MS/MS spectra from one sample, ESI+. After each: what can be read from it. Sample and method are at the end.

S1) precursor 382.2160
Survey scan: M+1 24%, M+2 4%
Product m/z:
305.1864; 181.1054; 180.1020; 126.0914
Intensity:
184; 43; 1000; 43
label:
C17H25N2O3+ (loss of C2H7NS); -; C10H14NO2+; C7H12NO+
Annotation: Best formula C19H31N3O3S as [M+H]+; not identified further. RT = 8.2 min Energy setting: 30.

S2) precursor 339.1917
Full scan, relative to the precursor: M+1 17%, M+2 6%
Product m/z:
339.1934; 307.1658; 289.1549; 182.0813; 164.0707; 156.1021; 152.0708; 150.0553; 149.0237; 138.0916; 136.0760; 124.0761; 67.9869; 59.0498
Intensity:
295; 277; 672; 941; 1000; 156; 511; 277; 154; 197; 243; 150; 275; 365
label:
C17H27N2O5+ (precursor); C16H23N2O4+ (loss of CH4O); C16H21N2O3+ (loss of CH6O2); C9H12NO3+ (loss of C8H15NO2); C9H10NO2+ (loss of C8H17NO3); C8H14NO2+ (loss of C9H13NO3); C8H10NO2+ (loss of C9H17NO3); C8H8NO2+ (loss of C9H19NO3); C8H5O3+ (loss of C9H22N2O2); C8H12NO+; C8H10NO+; C7H10NO+; -; C3H7O+
Annotation: Best formula C17H26N2O5 as [M+H]+; not identified further. RT = 8.2 min Energy setting: 30.

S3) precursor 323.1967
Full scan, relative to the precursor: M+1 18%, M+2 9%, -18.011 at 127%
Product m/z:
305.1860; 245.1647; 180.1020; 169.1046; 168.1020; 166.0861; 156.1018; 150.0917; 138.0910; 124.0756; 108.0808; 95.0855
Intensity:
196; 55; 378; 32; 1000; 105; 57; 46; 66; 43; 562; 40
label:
C17H25N2O3+ (loss of H2O); C15H21N2O+ (loss of C2H6O3); C10H14NO2+ (loss of C7H13NO2); -; C9H14NO2+ (loss of C8H13NO2); C9H12NO2+ (loss of C8H15NO2); C8H14NO2+ (loss of C9H13NO2); C9H12NO+ (loss of C8H15NO3); C8H12NO+ (loss of C9H15NO3); C7H10NO+ (loss of C10H17NO3); C7H10N+; C7H11+
Annotation: Best ion formula, uncertain: C17H27N2O4+. Confidence 0.64. RT = 8.3 min Energy setting: 30.

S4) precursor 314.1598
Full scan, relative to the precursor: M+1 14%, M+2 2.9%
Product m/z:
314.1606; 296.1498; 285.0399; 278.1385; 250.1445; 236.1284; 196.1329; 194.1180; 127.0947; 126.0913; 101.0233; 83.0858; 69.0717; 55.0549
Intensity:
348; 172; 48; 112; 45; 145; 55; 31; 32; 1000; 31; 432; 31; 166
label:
C15H24NO6+ (precursor); C15H22NO5+ (loss of H2O); -; C15H20NO4+ (loss of 2 H2O); C14H20NO3+ (loss of CH2O2 + H2O); C13H18NO3+ (loss of C2H6O3); C11H18NO2+ (loss of C4H6O4); -; -; C7H12NO+ (loss of C8H12O5); -; C6H11+; -; C4H7+
Annotation: Composition C15H24NO6+; not identified further. Class: Carboxylic acids and derivatives. Confidence 0.97. RT = 8.3 min Energy setting: 30.

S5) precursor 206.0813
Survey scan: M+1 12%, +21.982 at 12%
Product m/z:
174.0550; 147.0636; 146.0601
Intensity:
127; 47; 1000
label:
C10H8NO2+ (loss of CH4O); -; C9H8NO+ (loss of C2H4O2)
Annotation: C11H12NO3+; most likely C11H11NO3 as [M+H]+. No structure assigned. Confidence 0.98. RT = 8.4 min Energy setting: 30.
Candidates for C11H11NO3 [M+H]+, with the chance of each: 0.40 Methyl oxindole-3-acetate, COC(=O)CC1C(=O)Nc2ccccc21; 0.60 something else

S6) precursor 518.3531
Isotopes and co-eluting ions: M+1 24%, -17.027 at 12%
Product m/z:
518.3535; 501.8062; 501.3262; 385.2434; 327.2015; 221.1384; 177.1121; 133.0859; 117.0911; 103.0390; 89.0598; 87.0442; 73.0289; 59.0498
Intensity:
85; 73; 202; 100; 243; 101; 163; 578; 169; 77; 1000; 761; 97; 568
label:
C23H52NO11+ (precursor); -; C23H49O11+ (loss of NH3); C17H37O9+ (loss of C6H15NO2); C14H31O8+ (loss of C9H21NO3); C10H21O5+; C8H17O4+; C6H13O3+; C6H13O2+; C4H7O3+; C4H9O2+; C4H7O2+; C3H5O2+; C3H7O+
Annotation: C23H52NO11+; most likely C23H48O11 as [M+NH4]+. No structure assigned. Class: Organooxygen compounds. Confidence 0.95. RT = 8.4 min Energy setting: 30.
Candidates for C23H48O11 [M+NH4]+, with the chance of each: 0.16 CC(CO)OCC(C)OCC(C)OCCOCCOCCOCCOCCOCCOCCO (in silico); 0.84 something else

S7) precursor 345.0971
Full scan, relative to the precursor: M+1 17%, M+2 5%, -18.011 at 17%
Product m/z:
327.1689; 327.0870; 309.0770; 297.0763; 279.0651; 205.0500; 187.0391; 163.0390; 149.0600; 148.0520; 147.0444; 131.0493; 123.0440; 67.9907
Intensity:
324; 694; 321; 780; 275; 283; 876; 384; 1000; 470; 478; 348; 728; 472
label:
-; C18H15O6+ (loss of H2O); C18H13O5+ (loss of 2 H2O); C17H13O5+ (loss of CH4O2); C17H11O4+ (loss of CH6O3); C11H9O4+ (loss of C7H8O3); C11H7O3+ (loss of C7H10O4); C9H7O3+ (loss of C9H10O4); C9H9O2+ (loss of C9H8O5); C9H8O2+•; C9H7O2+ (loss of C9H10O5); C9H7O+; C7H7O2+; -
Annotation: Composition C18H17O7+; not identified further. Confidence 1.00. RT = 8.4 min Energy setting: 30.

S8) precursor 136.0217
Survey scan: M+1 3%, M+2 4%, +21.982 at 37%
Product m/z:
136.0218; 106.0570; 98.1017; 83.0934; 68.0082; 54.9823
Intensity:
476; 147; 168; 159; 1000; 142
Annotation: Unassigned. RT = 8.4 min Energy setting: 30.

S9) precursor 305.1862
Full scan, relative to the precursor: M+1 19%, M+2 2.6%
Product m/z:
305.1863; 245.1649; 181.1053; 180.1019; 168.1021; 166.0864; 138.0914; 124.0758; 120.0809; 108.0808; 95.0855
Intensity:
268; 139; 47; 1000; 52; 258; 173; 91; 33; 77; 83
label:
C17H25N2O3+ (precursor); C15H21N2O+ (loss of C2H4O2); -; C10H14NO2+ (loss of C7H11NO); C9H14NO2+ (loss of C8H11NO); C9H12NO2+ (loss of C8H13NO); C8H12NO+ (loss of C9H13NO2); C7H10NO+ (loss of C10H15NO2); -; C7H10N+ (loss of C10H15NO3); C7H11+
Annotation: Composition C17H25N2O3+; not identified further. Confidence 0.98. RT = 8.4 min Energy setting: 30.

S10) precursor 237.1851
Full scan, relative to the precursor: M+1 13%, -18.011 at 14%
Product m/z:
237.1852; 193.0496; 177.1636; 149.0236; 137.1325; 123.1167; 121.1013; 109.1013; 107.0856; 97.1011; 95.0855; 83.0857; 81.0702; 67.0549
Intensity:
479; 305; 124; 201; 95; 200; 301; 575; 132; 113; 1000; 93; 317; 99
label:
C15H25O2+ (precursor); -; C13H21+ (loss of C2H4O2); -; C10H17+ (loss of C5H8O2); C9H15+ (loss of C6H10O2); C9H13+ (loss of C6H12O2); C8H13+ (loss of C7H12O2); C8H11+ (loss of C7H14O2); C7H13+ (loss of C8H12O2); C7H11+ (loss of C8H14O2); C6H11+ (loss of C9H14O2); C6H9+ (loss of C9H16O2); C5H7+ (loss of C10H18O2)
Annotation: Composition C15H25O2+; not identified further. Confidence 1.00. RT = 8.7 min Energy setting: 30.

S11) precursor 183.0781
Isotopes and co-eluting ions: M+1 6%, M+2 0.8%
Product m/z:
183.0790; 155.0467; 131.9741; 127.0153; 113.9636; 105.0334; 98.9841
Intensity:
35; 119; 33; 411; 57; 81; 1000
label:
C6H16O4P+ (precursor); C4H12O4P+ (loss of C2H4); -; C2H8O4P+ (loss of C4H8); -; -; H4O4P+ (loss of C6H12)
Annotation: C6H15O4P, seen as [M+H]+; assigned to Triethyl phosphate, CCOP(=O)(OCC)OCC. Class: Organic phosphoric acids and derivatives. Confidence 0.97. RT = 8.7 min Energy setting: 30.
Candidates for C6H15O4P [M+H]+, with the chance of each: 0.97 Triethyl phosphate, CCOP(=O)(OCC)OCC; 0.03 something else

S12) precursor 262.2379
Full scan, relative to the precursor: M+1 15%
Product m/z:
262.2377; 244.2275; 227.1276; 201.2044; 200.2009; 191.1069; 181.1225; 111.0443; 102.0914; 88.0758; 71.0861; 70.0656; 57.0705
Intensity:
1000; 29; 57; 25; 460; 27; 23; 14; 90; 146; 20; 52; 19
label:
C14H32NO3+ (precursor); C14H30NO2+ (loss of H2O); -; -; C12H26NO+ (loss of C2H6O2); -; -; -; C5H12NO+ (loss of C9H20O2); C4H10NO+ (loss of C10H22O2); C5H11+ (loss of C9H21NO3); C4H8N+ (loss of C10H24O3); C4H9+
Annotation: Composition C14H32NO3+; not identified further. Class: Organonitrogen compounds. Confidence 1.00. RT = 8.8 min Energy setting: 30.

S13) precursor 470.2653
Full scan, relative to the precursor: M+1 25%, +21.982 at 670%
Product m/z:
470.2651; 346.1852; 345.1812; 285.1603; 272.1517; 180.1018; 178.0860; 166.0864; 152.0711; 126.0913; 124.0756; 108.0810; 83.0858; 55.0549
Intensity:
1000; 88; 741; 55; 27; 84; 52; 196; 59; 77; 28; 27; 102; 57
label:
C26H36N3O5+ (precursor); -; C19H25N2O4+ (loss of C7H11NO); C17H21N2O2+ (loss of C9H15NO3); -; C10H14NO2+; C10H12NO2+; C9H12NO2+; C8H10NO2+; C7H12NO+; -; -; C6H11+; C4H7+
Annotation: Composition C26H36N3O5+; not identified further. Possibly formed in the source. Confidence 0.94. RT = 8.8 min Energy setting: 30.

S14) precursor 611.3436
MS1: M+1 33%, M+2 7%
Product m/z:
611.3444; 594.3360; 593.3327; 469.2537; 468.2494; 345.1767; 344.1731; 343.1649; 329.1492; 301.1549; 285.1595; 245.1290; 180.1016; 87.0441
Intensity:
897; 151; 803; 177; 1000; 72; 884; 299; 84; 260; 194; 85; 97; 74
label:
C33H47N4O7+ (precursor); -; C33H45N4O6+ (loss of H2O); -; C26H34N3O5+ (loss of C7H13NO2); -; C19H24N2O4+•; C19H23N2O4+; C18H21N2O4+; C17H21N2O3+; C17H21N2O2+; C14H17N2O2+; C10H14NO2+; C4H7O2+
Annotation: C33H47N4O7+; most likely C33H46N4O7 as [M+H]+. No structure assigned. Class: Tetrapyrroles and derivatives. Confidence 0.96. RT = 8.9 min Energy setting: 30.

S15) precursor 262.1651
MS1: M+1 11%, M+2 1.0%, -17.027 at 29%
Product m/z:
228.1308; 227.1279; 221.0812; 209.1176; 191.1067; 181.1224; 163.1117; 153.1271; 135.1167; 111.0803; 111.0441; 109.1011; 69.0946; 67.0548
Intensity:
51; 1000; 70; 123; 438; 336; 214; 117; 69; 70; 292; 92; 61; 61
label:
-; C12H19O4+ (loss of H2O + NH3); -; C12H17O3+ (loss of 2 H2O + NH3); C12H15O2+ (loss of H9NO3); C11H17O2+ (loss of CH7NO3); C11H15O+ (loss of CH9NO4); C10H17O+ (loss of C2H7NO4); C10H15+ (loss of C2H9NO5); C7H11O+ (loss of C5H13NO4); C6H7O2+ (loss of C6H17NO3); C8H13+ (loss of C4H11NO5); -; C5H7+ (loss of C7H17NO5)
Annotation: C12H24NO5+; most likely C12H20O5 as [M+NH4]+. No structure assigned. Confidence 0.98. RT = 8.9 min Energy setting: 30.
Candidates for C12H20O5 [M+NH4]+, with the chance of each: 0.30 4-Oxododecanedioic acid, O=C(O)CCCCCCCC(=O)CCC(=O)O; 0.04 6-Oxododecanedioic acid, O=C(O)CCCCCC(=O)CCCCC(=O)O; 0.66 something else

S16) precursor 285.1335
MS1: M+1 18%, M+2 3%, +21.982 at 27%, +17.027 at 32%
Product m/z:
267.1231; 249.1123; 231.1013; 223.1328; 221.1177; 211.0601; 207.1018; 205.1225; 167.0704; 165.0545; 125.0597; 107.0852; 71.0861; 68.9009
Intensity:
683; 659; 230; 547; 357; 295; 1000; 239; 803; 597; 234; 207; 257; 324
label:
C14H19O5+ (loss of H2O); C14H17O4+ (loss of 2 H2O); C14H15O3+ (loss of 3 H2O); C13H19O3+ (loss of CH2O3); C13H17O3+ (loss of CH2O2 + H2O); C10H11O5+ (loss of C4H10O); C12H15O3+ (loss of C2H6O3); C13H17O2+ (loss of CH4O4); C9H11O3+ (loss of C5H10O3); C9H9O3+ (loss of C5H12O3); C7H9O2+ (loss of C7H12O4); C8H11+ (loss of C6H10O6); C5H11+; -
Annotation: C14H21O6+; most likely C14H20O6 as [M+H]+. No structure assigned. Confidence 0.94. RT = 8.9 min Energy setting: 30.
Candidates for C14H20O6 [M+H]+, with the chance of each: 0.11 Cc1c(CCCC(C)O)oc(CCC(=O)O)c1C(=O)O; 0.03 Rhytismatone A, CCCCCCCC(O)=C1C(=O)CC(C(=O)O)OC1=O; 0.03 CCCCC(O)c1oc(CCC(=O)O)c(C(=O)O)c1C (in silico); 0.83 something else

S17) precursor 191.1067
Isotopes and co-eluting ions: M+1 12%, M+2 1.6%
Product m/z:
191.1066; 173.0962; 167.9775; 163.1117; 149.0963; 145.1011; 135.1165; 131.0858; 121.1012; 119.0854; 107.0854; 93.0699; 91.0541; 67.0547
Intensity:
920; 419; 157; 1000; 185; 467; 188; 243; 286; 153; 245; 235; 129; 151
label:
C12H15O2+ (precursor); C12H13O+ (loss of H2O); -; C11H15O+ (loss of CO); C10H13O+ (loss of C2H2O); C11H13+ (loss of CH2O2); C10H15+ (loss of C2O2); C10H11+ (loss of C2H4O2); C9H13+ (loss of C3H2O2); C9H11+ (loss of C3H4O2); C8H11+ (loss of C4H4O2); C7H9+ (loss of C5H6O2); C7H7+ (loss of C5H8O2); C5H7+ (loss of C7H8O2)
Annotation: Composition C12H15O2+; not identified further. Confidence 1.00. Possibly an in-source product of S15. RT = 8.9 min Energy setting: 30.

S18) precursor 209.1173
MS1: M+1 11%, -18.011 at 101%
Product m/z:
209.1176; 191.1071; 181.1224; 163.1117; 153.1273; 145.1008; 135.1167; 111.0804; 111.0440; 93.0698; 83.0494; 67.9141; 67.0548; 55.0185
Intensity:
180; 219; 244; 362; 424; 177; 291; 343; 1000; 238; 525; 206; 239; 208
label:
C12H17O3+ (precursor); C12H15O2+ (loss of H2O); C11H17O2+ (loss of CO); C11H15O+ (loss of CH2O2); C10H17O+ (loss of C2O2); C11H13+ (loss of CH2O2 + H2O); C10H15+ (loss of C2H2O3); C7H11O+ (loss of C5H6O2); C6H7O2+ (loss of C6H10O); C7H9+ (loss of C5H8O3); C5H7O+ (loss of C7H10O2); -; C5H7+ (loss of C7H10O3); C3H3O+ (loss of C9H14O2)
Annotation: Composition C12H17O3+; not identified further. Possibly formed in the source. Confidence 1.00. RT = 8.9 min Energy setting: 30.

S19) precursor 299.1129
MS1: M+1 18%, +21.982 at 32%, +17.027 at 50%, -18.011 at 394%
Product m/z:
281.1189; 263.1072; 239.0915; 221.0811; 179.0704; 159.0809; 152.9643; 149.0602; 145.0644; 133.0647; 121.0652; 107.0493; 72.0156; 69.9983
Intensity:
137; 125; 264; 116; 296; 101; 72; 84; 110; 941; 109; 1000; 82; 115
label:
-; -; C12H15O5+ (loss of C2H4O2); C12H13O4+ (loss of C2H6O3); C10H11O3+ (loss of C4H8O4); C11H11O+ (loss of C3H8O6); -; C9H9O2+ (loss of C5H10O5); C10H9O+ (loss of C4H10O6); C9H9O+ (loss of C5H10O6); C8H9O+ (loss of C6H10O6); C7H7O+ (loss of C7H12O6); -; -
Annotation: C14H19O7+; most likely C14H18O7 as [M+H]+. No structure assigned. Confidence 0.90. RT = 9.0 min Energy setting: 30.

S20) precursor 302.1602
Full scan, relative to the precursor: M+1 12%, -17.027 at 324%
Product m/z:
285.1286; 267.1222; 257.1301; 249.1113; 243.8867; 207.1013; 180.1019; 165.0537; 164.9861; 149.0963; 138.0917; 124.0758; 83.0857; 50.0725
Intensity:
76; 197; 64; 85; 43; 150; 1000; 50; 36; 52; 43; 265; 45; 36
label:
-; C14H19O5+ (loss of H2O + NH3); -; C14H17O4+ (loss of 2 H2O + NH3); -; C12H15O3+ (loss of C2H9NO3); C10H14NO2+ (loss of C4H10O4); -; -; C10H13O+ (loss of C4H11NO5); -; -; C6H11+; -
Annotation: Best ion formula, uncertain: C14H24NO6+. Confidence 0.81. RT = 9.0 min Energy setting: 30.

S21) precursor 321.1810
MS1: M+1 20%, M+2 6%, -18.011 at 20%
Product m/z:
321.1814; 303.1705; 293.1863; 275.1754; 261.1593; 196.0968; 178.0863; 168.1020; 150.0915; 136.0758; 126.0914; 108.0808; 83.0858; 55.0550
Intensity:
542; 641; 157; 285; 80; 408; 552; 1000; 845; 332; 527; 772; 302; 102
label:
C17H25N2O4+ (precursor); C17H23N2O3+ (loss of H2O); C16H25N2O3+ (loss of CO); C16H23N2O2+ (loss of CH2O2); C15H21N2O2+ (loss of C2H4O2); C10H14NO3+ (loss of C7H11NO); C10H12NO2+ (loss of C7H13NO2); C9H14NO2+ (loss of C8H11NO2); C9H12NO+ (loss of C8H13NO3); C8H10NO+ (loss of C9H15NO3); C7H12NO+ (loss of C10H13NO3); C7H10N+; C6H11+; C4H7+
Annotation: C17H25N2O4+; most likely C17H24N2O4 as [M+H]+. No structure assigned. Confidence 0.92. RT = 9.1 min Energy setting: 30.

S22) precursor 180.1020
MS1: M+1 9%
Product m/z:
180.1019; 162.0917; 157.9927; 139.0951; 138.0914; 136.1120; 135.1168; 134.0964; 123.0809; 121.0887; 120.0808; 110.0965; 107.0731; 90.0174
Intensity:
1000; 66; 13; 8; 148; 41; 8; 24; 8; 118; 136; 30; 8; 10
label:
C10H14NO2+ (precursor); C10H12NO+ (loss of H2O); -; -; C8H12NO+ (loss of C2H2O); C9H14N+ (loss of CO2); -; C9H12N+ (loss of CH2O2); C8H11O+ (loss of C2H3NO); C8H11N+•; C8H10N+ (loss of C2H4O2); C7H12N+ (loss of C3H2O2); -; -
Annotation: Composition C10H14NO2+; not identified further. Confidence 0.99. RT = 9.1 min Energy setting: 30.

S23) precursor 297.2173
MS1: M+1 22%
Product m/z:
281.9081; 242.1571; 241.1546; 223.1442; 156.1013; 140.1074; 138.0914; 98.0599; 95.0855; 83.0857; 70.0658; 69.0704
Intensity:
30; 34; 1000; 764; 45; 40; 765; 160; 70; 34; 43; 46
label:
-; -; C12H21N2O3+ (loss of C4H8); C12H19N2O2+ (loss of C4H10O); C8H14NO2+ (loss of C8H15NO); C8H14NO+ (loss of C8H15NO2); C8H12NO+ (loss of C8H17NO2); C5H8NO+ (loss of C11H21NO2); C7H11+; -; C4H8N+; C5H9+
Annotation: Best ion formula, uncertain: C16H29N2O3+. Confidence 0.73. RT = 9.2 min Energy setting: 30.

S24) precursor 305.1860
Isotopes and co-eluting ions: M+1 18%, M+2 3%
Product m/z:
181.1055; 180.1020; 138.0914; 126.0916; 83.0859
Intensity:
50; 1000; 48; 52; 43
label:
-; C10H14NO2+ (loss of C7H11NO); C8H12NO+ (loss of C9H13NO2); C7H12NO+ (loss of C10H13NO2); C6H11+
Annotation: Precursor ion composition C17H25N2O3+; no structure assigned. RT = 9.2 min Energy setting: 30.

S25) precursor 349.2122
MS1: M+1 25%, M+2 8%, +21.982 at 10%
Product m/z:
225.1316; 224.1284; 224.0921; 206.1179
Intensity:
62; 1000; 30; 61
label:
-; C12H18NO3+ (loss of C7H11NO); -; C12H16NO2+ (loss of C7H13NO2)
Annotation: Best formula C19H28N2O4 as [M+H]+; not identified further. RT = 9.2 min Energy setting: 30.

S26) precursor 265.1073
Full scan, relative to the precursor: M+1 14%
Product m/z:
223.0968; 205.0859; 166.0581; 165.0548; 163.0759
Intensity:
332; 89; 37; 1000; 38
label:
C12H15O4+ (loss of C2H2O); C12H13O3+ (loss of C2H4O2); -; C9H9O3+ (loss of C5H8O2); -
Annotation: Composition C14H17O5+; not identified further. Confidence 0.98. RT = 9.2 min Energy setting: 30.

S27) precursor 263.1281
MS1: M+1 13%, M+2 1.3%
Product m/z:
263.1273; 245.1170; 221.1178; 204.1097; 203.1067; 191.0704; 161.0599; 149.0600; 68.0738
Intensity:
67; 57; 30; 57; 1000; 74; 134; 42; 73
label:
C15H19O4+ (precursor); C15H17O3+ (loss of H2O); -; -; C13H15O2+ (loss of C2H4O2); C11H11O3+ (loss of C4H8O); C10H9O2+ (loss of C5H10O2); C9H9O2+ (loss of C6H10O2); -
Annotation: Composition C15H19O4+; not identified further. Confidence 1.00. RT = 9.3 min Energy setting: 30.

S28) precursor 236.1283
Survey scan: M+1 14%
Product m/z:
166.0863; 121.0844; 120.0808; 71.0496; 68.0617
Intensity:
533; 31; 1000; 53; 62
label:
C9H12NO2+ (loss of C4H6O); -; C8H10N+ phenylalanine immonium; C4H7O+ (loss of C9H11NO2); -
Annotation: Putatively Phe-C4:0 (C13H17NO3, [M+H]+): CCCC(=O)NC(Cc1ccccc1)C(=O)O Isomers are not excluded. RT = 9.5 min Energy setting: 30.

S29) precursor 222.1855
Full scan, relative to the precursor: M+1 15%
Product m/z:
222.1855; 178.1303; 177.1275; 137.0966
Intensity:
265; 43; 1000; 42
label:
C14H24NO+ (precursor); -; C12H17O+ (loss of C2H7N); C9H13O+ (loss of C5H11N)
Annotation: Composition C14H24NO+; not identified further. Confidence 0.99. RT = 9.6 min Energy setting: 30.

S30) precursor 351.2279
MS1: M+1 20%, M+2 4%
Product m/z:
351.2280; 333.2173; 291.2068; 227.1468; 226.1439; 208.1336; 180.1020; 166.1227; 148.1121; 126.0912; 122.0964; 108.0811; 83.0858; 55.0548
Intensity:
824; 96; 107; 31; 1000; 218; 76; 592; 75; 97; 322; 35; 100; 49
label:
C19H31N2O4+ (precursor); C19H29N2O3+ (loss of H2O); C17H27N2O2+ (loss of C2H4O2); -; C12H20NO3+ (loss of C7H11NO); C12H18NO2+ (loss of C7H13NO2); C10H14NO2+ (loss of C9H17NO2); C10H16NO+ (loss of C9H15NO3); C10H14N+; C7H12NO+; C8H12N+; -; C6H11+; C4H7+
Annotation: Formula only (level 4): C19H30N2O4, [M+H]+. RT = 9.6 min Energy setting: 30.

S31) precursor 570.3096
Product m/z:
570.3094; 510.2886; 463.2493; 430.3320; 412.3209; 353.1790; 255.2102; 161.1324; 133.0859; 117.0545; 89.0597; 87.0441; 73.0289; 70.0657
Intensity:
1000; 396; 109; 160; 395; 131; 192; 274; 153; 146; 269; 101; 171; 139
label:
C29H48NO8S+ (precursor); C27H44NO6S+ (loss of C2H4O2); -; C27H44NO3+ (loss of C2H4O5S); C27H42NO2+ (loss of C2H6O6S); C19H29O4S+; C19H27+; C12H17+; -; C5H9O3+; -; C4H7O2+; C3H5O2+; C4H8N+
Annotation: C29H48NO8S+; most likely C29H47NO8S as [M+H]+. No structure assigned. Class: Steroids and steroid derivatives. Confidence 0.91. RT = 9.7 min Energy setting: 30.

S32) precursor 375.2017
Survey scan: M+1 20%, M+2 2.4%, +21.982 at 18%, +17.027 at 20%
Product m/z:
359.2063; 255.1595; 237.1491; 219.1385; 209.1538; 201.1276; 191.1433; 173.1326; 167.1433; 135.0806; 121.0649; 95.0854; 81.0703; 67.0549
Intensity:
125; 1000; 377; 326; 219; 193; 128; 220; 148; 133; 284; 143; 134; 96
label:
-; C14H23O4+ (loss of C4H8O4); C14H21O3+ (loss of C4H10O5); -; C13H21O2+ (loss of C5H10O6); C14H17O+ (loss of C4H14O7); C13H19O+ (loss of C5H12O7); C13H17+; C11H19O+; C9H11O+; C8H9O+; C7H11+; C6H9+; C5H7+
Annotation: Best ion formula, uncertain: C18H31O8+. Confidence 0.81. RT = 10.3 min Energy setting: 30.

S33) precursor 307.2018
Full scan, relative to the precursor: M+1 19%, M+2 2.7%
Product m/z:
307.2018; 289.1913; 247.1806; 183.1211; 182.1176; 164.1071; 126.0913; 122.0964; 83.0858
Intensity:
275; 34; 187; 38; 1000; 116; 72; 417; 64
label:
C17H27N2O3+ (precursor); -; C15H23N2O+ (loss of C2H4O2); -; C10H16NO2+ (loss of C7H11NO); C10H14NO+ (loss of C7H13NO2); C7H12NO+ (loss of C10H15NO2); C8H12N+ (loss of C9H15NO3); C6H11+
Annotation: Best ion formula, uncertain: C17H27N2O3+. Confidence 0.51. RT = 10.5 min Energy setting: 30.

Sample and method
Acquired on: Thermo Scientific Q Exactive Plus
Repository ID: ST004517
